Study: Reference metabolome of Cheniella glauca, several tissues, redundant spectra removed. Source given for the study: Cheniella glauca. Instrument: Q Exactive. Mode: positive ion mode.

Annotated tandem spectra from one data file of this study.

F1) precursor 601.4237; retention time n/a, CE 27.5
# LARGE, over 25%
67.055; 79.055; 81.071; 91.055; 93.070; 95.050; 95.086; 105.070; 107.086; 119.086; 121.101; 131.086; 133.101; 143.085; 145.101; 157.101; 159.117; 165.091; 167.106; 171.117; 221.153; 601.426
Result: Composition C40H57O4+; not identified further. Estimated probability 0.99.
Peak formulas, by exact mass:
- 67.055: C5H7+
- 79.055: C6H7+
- 81.071: C6H9+
- 91.055: C7H7+
- 93.070: C7H9+
- 95.050: C6H7O+
- 95.086: C7H11+
- 105.070: C8H9+
- 107.086: C8H11+
- 119.086: C9H11+
- 121.101: C9H13+
- 131.086: C10H11+
- 133.101: C10H13+
- 143.085: C11H11+
- 145.101: C11H13+
- 157.101: C12H13+
- 159.117: C12H15+
- 165.091: C10H13O2+
- 167.106: C10H15O2+
- 171.117: C13H15+
- 221.153: C14H21O2+
- 601.426: C40H57O4+ precursor

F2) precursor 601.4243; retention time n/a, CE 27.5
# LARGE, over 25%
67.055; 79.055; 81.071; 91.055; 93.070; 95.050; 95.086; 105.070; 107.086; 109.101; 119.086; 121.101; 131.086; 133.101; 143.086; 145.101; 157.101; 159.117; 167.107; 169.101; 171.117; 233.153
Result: Composition C40H57O4+; not identified further. Class: Prenol lipids. Estimated probability 0.99.
Peak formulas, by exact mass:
- 67.055: C5H7+
- 79.055: C6H7+
- 81.071: C6H9+
- 91.055: C7H7+
- 93.070: C7H9+
- 95.050: C6H7O+
- 95.086: C7H11+
- 105.070: C8H9+
- 107.086: C8H11+
- 109.101: C8H13+
- 119.086: C9H11+
- 121.101: C9H13+
- 131.086: C10H11+
- 133.101: C10H13+
- 143.086: C11H11+
- 145.101: C11H13+
- 157.101: C12H13+
- 159.117: C12H15+
- 167.107: C10H15O2+
- 169.101: C13H13+
- 171.117: C13H15+
- 233.153: C15H21O2+

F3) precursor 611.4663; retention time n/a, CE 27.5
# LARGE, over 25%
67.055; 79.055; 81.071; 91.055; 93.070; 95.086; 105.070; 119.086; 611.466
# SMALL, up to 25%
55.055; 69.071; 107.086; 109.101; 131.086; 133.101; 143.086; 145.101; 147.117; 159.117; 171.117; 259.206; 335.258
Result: Composition C39H63O5+; not identified further. Estimated probability 0.99.
Peak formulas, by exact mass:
- 55.055: C4H7+
- 67.055: C5H7+
- 69.071: C5H9+
- 79.055: C6H7+
- 81.071: C6H9+
- 91.055: C7H7+
- 93.070: C7H9+
- 95.086: C7H11+
- 105.070: C8H9+
- 107.086: C8H11+
- 109.101: C8H13+
- 119.086: C9H11+
- 131.086: C10H11+
- 133.101: C10H13+
- 143.086: C11H11+
- 145.101: C11H13+
- 147.117: C11H15+
- 159.117: C12H15+
- 171.117: C13H15+
- 259.206: C18H27O+
- 335.258: C21H35O3+
- 611.466: C39H63O5+ precursor

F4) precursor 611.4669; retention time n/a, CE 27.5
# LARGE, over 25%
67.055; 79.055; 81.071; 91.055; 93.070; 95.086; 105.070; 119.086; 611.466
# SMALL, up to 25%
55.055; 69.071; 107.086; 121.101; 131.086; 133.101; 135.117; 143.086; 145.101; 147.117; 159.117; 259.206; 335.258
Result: Composition C39H63O5+; not identified further. Estimated probability 0.99.
Peak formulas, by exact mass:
- 55.055: C4H7+
- 67.055: C5H7+
- 69.071: C5H9+
- 79.055: C6H7+
- 81.071: C6H9+
- 91.055: C7H7+
- 93.070: C7H9+
- 95.086: C7H11+
- 105.070: C8H9+
- 107.086: C8H11+
- 119.086: C9H11+
- 121.101: C9H13+
- 131.086: C10H11+
- 133.101: C10H13+
- 135.117: C10H15+
- 143.086: C11H11+
- 145.101: C11H13+
- 147.117: C11H15+
- 159.117: C12H15+
- 259.206: C18H27O+
- 335.258: C21H35O3+
- 611.466: C39H63O5+ precursor

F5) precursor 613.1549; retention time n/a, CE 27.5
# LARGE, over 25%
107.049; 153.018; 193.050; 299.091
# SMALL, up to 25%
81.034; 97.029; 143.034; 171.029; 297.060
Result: Composition C30H29O14+; not identified further. Estimated probability 0.97.
Peak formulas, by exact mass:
- 81.034: C5H5O+
- 107.049: C7H7O+
- 153.018: C7H5O4+
- 171.029: C7H7O5+
- 193.050: C10H9O4+
- 299.091: C17H15O5+

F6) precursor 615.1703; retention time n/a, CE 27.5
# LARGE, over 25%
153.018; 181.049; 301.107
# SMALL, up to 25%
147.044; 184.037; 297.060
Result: Composition C30H31O14+; not identified further. Estimated probability 1.00.
Peak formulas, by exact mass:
- 147.044: C9H7O2+
- 153.018: C7H5O4+
- 181.049: C9H9O4+
- 301.107: C17H17O5+

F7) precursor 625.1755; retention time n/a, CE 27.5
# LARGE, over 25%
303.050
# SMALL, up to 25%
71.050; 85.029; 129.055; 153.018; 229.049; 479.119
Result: Composition C28H33O16+; not identified further. Class: Flavonoids. Estimated probability 0.99.
Peak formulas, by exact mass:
- 71.050: C4H7O+
- 85.029: C4H5O2+
- 153.018: C7H5O4+
- 303.050: C15H11O7+
- 479.119: C22H23O12+

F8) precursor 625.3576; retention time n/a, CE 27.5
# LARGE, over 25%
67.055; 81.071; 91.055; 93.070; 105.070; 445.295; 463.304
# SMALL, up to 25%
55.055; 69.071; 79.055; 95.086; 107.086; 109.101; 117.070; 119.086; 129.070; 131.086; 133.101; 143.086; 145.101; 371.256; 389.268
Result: Composition C33H53O11+; not identified further. Estimated probability 0.99.
Peak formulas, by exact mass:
- 55.055: C4H7+
- 67.055: C5H7+
- 69.071: C5H9+
- 79.055: C6H7+
- 81.071: C6H9+
- 91.055: C7H7+
- 93.070: C7H9+
- 95.086: C7H11+
- 105.070: C8H9+
- 107.086: C8H11+
- 109.101: C8H13+
- 117.070: C9H9+
- 119.086: C9H11+
- 129.070: C10H9+
- 131.086: C10H11+
- 133.101: C10H13+
- 143.086: C11H11+
- 145.101: C11H13+
- 389.268: C24H37O4+
- 445.295: C27H41O5+
- 463.304: C27H43O6+

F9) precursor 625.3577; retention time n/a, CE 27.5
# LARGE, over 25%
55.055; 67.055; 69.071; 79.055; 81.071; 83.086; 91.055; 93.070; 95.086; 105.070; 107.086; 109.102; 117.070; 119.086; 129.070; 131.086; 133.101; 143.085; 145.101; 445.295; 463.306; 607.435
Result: Composition C33H53O11+; not identified further. Estimated probability 0.99.
Peak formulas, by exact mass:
- 55.055: C4H7+
- 67.055: C5H7+
- 69.071: C5H9+
- 79.055: C6H7+
- 81.071: C6H9+
- 83.086: C6H11+
- 91.055: C7H7+
- 93.070: C7H9+
- 95.086: C7H11+
- 105.070: C8H9+
- 107.086: C8H11+
- 109.102: C8H13+
- 117.070: C9H9+
- 119.086: C9H11+
- 129.070: C10H9+
- 131.086: C10H11+
- 133.101: C10H13+
- 143.085: C11H11+
- 145.101: C11H13+
- 445.295: C27H41O5+
- 463.306: C27H43O6+

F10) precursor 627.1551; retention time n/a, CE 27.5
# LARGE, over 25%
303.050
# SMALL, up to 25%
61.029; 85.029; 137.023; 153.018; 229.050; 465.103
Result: Quercetin 3-O-sophoroside, O=c1c(OC2OC(CO)C(O)C(O)C2OC2OC(CO)C(O)C(O)C2O)c(-c2ccc(O)c(O)c2)oc2cc(O)cc(O)c12 or a close isomer (C27H30O17, [M+H]+). Estimated probability 0.96.
Possible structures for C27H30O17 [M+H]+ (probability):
- q-Gal-glu, O=c1c(OC2OC(CO)C(O)C(O)C2O)c(-c2ccc(O)c(O)c2)oc2cc(OC3OC(CO)C(O)C(O)C3O)cc(O)c12, p=24%
- Quercetin 3-gentiobioside, O=c1c(OC2OC(COC3OC(CO)C(O)C(O)C3O)C(O)C(O)C2O)c(-c2ccc(O)c(O)c2)oc2cc(O)cc(O)c12, p=7%
- Quercetin 3-O-sophoroside, O=c1c(OC2OC(CO)C(O)C(O)C2OC2OC(CO)C(O)C(O)C2O)c(-c2ccc(O)c(O)c2)oc2cc(O)cc(O)c12, p=7%
- Quercetin-3,4'-O-di-beta-glucoside, O=c1c(OC2OC(CO)C(O)C(O)C2O)c(-c2ccc(OC3OC(CO)C(O)C(O)C3O)c(O)c2)oc2cc(O)cc(O)c12, p=4%
- Quercetin 3-beta-laminaribioside, O=c1c(OC2OC(CO)C(O)C(OC3OC(CO)C(O)C(O)C3O)C2O)c(-c2ccc(O)c(O)c2)oc2cc(O)cc(O)c12, p=4%
- something else, p=54%
Peak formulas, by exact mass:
- 85.029: C4H5O2+
- 229.050: C13H9O4+
- 303.050: C15H11O7+
- 465.103: C21H21O12+

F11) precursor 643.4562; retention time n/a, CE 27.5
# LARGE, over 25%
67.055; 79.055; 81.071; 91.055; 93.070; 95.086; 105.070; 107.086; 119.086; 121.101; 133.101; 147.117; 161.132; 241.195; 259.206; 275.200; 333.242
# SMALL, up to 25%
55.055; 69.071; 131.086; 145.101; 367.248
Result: Composition C39H63O7+; not identified further. Estimated probability 0.97.
Peak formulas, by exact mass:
- 55.055: C4H7+
- 67.055: C5H7+
- 69.071: C5H9+
- 79.055: C6H7+
- 81.071: C6H9+
- 91.055: C7H7+
- 93.070: C7H9+
- 95.086: C7H11+
- 105.070: C8H9+
- 107.086: C8H11+
- 119.086: C9H11+
- 121.101: C9H13+
- 131.086: C10H11+
- 133.101: C10H13+
- 145.101: C11H13+
- 147.117: C11H15+
- 161.132: C12H17+
- 241.195: C18H25+
- 259.206: C18H27O+
- 275.200: C18H27O2+
- 333.242: C21H33O3+
- 367.248: C21H35O5+

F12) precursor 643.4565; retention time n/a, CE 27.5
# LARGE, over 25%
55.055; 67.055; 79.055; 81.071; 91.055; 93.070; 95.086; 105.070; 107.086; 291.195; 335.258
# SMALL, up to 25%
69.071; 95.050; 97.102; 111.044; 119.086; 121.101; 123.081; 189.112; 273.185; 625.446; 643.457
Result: Composition C39H63O7+; not identified further. Estimated probability 0.96.
Peak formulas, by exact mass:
- 55.055: C4H7+
- 67.055: C5H7+
- 69.071: C5H9+
- 79.055: C6H7+
- 81.071: C6H9+
- 91.055: C7H7+
- 93.070: C7H9+
- 95.050: C6H7O+
- 95.086: C7H11+
- 97.102: C7H13+
- 105.070: C8H9+
- 107.086: C8H11+
- 111.044: C6H7O2+
- 119.086: C9H11+
- 121.101: C9H13+
- 123.081: C8H11O+
- 189.112: C9H17O4+
- 273.185: C18H25O2+
- 291.195: C18H27O3+
- 335.258: C21H35O3+
- 625.446: C39H61O6+
- 643.457: C39H63O7+ precursor

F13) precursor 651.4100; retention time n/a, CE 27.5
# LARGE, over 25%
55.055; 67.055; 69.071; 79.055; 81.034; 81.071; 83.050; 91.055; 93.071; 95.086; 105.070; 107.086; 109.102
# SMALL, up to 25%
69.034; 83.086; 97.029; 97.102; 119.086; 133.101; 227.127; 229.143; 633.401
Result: Composition C36H59O10+; not identified further. Estimated probability 0.99.
Peak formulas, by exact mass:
- 55.055: C4H7+
- 67.055: C5H7+
- 69.034: C4H5O+
- 69.071: C5H9+
- 79.055: C6H7+
- 81.034: C5H5O+
- 81.071: C6H9+
- 83.050: C5H7O+
- 83.086: C6H11+
- 91.055: C7H7+
- 93.071: C7H9+
- 95.086: C7H11+
- 97.029: C5H5O2+
- 97.102: C7H13+
- 105.070: C8H9+
- 107.086: C8H11+
- 109.102: C8H13+
- 119.086: C9H11+
- 133.101: C10H13+
- 227.127: C12H19O4+
- 229.143: C12H21O4+
- 633.401: C36H57O9+

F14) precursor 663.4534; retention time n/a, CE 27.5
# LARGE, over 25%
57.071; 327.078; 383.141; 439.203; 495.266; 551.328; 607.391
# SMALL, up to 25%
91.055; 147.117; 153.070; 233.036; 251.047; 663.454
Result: No annotation.

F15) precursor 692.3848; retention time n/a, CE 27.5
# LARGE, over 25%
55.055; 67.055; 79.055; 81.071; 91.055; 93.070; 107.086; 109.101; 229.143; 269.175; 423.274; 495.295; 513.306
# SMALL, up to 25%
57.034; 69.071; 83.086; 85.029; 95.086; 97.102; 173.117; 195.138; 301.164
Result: Ion C33H58NO14+, likely [M+NH4]+ of C33H54O14; structure open. Estimated probability 0.95.
Peak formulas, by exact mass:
- 55.055: C4H7+
- 57.034: C3H5O+
- 67.055: C5H7+
- 69.071: C5H9+
- 79.055: C6H7+
- 81.071: C6H9+
- 83.086: C6H11+
- 85.029: C4H5O2+
- 91.055: C7H7+
- 93.070: C7H9+
- 95.086: C7H11+
- 97.102: C7H13+
- 107.086: C8H11+
- 109.101: C8H13+
- 173.117: C9H17O3+
- 195.138: C12H19O2+
- 229.143: C12H21O4+
- 269.175: C15H25O4+
- 301.164: C15H25O6+
- 423.274: C24H39O6+
- 495.295: C27H43O8+
- 513.306: C27H45O9+

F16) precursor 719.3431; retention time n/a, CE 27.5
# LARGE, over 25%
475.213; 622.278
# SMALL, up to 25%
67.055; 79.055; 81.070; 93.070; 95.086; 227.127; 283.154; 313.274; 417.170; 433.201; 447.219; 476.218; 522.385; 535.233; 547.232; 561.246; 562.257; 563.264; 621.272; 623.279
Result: No confident match or formula.

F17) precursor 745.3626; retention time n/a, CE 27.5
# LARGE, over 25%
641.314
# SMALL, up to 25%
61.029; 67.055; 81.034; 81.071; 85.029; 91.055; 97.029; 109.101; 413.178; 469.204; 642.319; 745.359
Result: Unassigned.

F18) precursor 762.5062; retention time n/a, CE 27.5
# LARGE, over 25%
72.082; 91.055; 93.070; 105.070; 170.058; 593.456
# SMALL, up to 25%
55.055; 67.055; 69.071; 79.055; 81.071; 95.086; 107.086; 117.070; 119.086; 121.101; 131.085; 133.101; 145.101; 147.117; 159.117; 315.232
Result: Ion C43H73NO8P+, likely [M+H]+ of C43H72NO8P; structure open. Estimated probability 0.99.
Possible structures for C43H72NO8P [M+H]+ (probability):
- CCC=CCC=CCC=CCC=CCCCCC(=O)OC(COC(=O)CCCCCCCC=CCC=CCC=CCC)COP(=O)(O)OCCN(C)C, p=47%
- something else, p=53%
Peak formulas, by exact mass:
- 55.055: C4H7+
- 67.055: C5H7+
- 69.071: C5H9+
- 72.082: C4H10N+
- 79.055: C6H7+
- 81.071: C6H9+
- 91.055: C7H7+
- 93.070: C7H9+
- 95.086: C7H11+
- 105.070: C8H9+
- 107.086: C8H11+
- 117.070: C9H9+
- 119.086: C9H11+
- 121.101: C9H13+
- 131.085: C10H11+
- 133.101: C10H13+
- 145.101: C11H13+
- 147.117: C11H15+
- 159.117: C12H15+
- 170.058: C4H13NO4P+
- 315.232: C21H31O2+
- 593.456: C39H61O4+

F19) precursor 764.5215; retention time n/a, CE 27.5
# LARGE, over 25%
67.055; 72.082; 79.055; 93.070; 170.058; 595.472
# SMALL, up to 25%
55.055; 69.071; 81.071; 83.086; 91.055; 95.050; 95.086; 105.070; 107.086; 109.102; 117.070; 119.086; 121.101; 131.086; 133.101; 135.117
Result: Ion C43H75NO8P+, likely [M+H]+ of C43H74NO8P; structure open. Estimated probability 1.00.
Possible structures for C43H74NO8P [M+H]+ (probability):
- CCC=CCC=CCC=CCCCCCCCC(=O)OCC(COP(=O)(O)OCCN(C)C)OC(=O)CCCCCCCC=CCC=CCC=CCC, p=43%
- something else, p=57%
Peak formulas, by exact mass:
- 55.055: C4H7+
- 67.055: C5H7+
- 69.071: C5H9+
- 72.082: C4H10N+
- 79.055: C6H7+
- 81.071: C6H9+
- 83.086: C6H11+
- 91.055: C7H7+
- 93.070: C7H9+
- 95.050: C6H7O+
- 95.086: C7H11+
- 105.070: C8H9+
- 107.086: C8H11+
- 109.102: C8H13+
- 119.086: C9H11+
- 121.101: C9H13+
- 131.086: C10H11+
- 133.101: C10H13+
- 135.117: C10H15+
- 170.058: C4H13NO4P+
- 595.472: C39H63O4+

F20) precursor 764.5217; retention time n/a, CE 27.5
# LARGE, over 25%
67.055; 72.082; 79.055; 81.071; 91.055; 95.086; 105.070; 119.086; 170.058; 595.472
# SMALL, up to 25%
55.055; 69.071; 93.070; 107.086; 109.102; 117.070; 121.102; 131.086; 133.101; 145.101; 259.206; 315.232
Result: Ion C43H75NO8P+, likely [M+H]+ of C43H74NO8P; structure open. Estimated probability 0.99.
Possible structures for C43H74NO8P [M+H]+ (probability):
- CCC=CCC=CCC=CCCCCCCCC(=O)OCC(COP(=O)(O)OCCN(C)C)OC(=O)CCCCCCCC=CCC=CCC=CCC, p=43%
- something else, p=57%
Peak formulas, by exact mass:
- 55.055: C4H7+
- 67.055: C5H7+
- 69.071: C5H9+
- 72.082: C4H10N+
- 79.055: C6H7+
- 81.071: C6H9+
- 91.055: C7H7+
- 93.070: C7H9+
- 95.086: C7H11+
- 105.070: C8H9+
- 107.086: C8H11+
- 109.102: C8H13+
- 117.070: C9H9+
- 119.086: C9H11+
- 121.102: C9H13+
- 131.086: C10H11+
- 133.101: C10H13+
- 145.101: C11H13+
- 170.058: C4H13NO4P+
- 259.206: C18H27O+
- 315.232: C21H31O2+
- 595.472: C39H63O4+

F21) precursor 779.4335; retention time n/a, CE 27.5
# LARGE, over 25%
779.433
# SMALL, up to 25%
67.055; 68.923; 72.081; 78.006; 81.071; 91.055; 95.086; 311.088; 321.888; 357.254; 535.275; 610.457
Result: Not annotated.

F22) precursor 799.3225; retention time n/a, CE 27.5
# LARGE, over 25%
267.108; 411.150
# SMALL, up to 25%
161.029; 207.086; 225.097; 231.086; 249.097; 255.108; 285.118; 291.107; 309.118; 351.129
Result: Unknown.

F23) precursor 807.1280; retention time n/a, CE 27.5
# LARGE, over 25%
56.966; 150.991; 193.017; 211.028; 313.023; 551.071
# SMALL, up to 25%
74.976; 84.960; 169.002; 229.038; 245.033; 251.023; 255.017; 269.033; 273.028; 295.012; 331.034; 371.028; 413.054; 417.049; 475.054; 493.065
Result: Not annotated.

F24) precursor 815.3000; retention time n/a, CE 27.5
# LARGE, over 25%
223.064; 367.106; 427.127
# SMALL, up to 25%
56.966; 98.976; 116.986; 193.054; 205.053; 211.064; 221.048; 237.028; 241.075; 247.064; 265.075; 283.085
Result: Unassigned.

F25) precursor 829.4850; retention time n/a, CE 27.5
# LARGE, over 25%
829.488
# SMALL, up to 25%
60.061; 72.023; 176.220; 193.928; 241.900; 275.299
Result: Unassigned.
